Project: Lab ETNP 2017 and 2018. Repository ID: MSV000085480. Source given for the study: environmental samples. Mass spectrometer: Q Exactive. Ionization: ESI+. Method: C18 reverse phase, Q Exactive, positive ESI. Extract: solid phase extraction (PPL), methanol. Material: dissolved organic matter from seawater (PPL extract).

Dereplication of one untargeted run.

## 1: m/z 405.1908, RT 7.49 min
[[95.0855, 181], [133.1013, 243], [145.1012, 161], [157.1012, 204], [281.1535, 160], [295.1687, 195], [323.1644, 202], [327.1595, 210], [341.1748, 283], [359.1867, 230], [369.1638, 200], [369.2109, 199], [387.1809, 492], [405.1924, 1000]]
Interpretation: C22H29O7+; most likely C22H28O7 as [M+H]+. No structure assigned. (p = 0.84).
Structure candidates for C22H28O7 [M+H]+, most likely first: Scytalidic-acid, CCCCCC1CC2=C(CC(O)(CCCC)CC3=C1C(=O)OC3=O)C(=O)OC2=O, p=0.19; CC1C(=O)OC2CC34C5OC(=O)C3(OC3OC(=O)C(C)C34C(C(C)(C)C)C5C)C21, p=0.05; 5-hydroxy-deoxyscytalidin, CCCCCC1CC2=C(C(=O)OC2=O)C(O)C(CCCC)CC2=C1C(=O)OC2=O, p=0.03; CCCCCC1(O)CC2=C(CC(CCCC)CC3=C1C(=O)OC3=O)C(=O)OC2=O, p=0.03; something else, p=0.70

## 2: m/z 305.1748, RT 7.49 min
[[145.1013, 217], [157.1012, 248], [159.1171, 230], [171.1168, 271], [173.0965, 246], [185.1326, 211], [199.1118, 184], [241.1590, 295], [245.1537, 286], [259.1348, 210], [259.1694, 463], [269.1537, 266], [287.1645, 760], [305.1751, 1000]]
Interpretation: The ion is C18H25O4+. (p = 1.00)

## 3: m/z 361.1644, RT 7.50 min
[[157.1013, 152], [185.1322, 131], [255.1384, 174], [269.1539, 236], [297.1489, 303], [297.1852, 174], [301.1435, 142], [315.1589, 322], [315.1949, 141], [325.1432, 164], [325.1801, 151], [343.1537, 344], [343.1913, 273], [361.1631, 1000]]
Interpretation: The ion is C20H25O6+. (p = 1.00)

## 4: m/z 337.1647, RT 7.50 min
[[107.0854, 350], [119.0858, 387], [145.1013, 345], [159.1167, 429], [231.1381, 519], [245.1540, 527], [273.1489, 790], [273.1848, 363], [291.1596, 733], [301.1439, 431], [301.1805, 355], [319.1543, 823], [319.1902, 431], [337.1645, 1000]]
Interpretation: C18H25O6+; most likely C18H24O6 as [M+H]+. No structure assigned. (p = 0.97)

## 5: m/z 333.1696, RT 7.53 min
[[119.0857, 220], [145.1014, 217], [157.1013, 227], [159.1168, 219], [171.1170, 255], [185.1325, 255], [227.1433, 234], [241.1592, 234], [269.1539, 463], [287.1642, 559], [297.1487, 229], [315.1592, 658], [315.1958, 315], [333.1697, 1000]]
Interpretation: The ion is C19H25O5+. (p = 1.00)
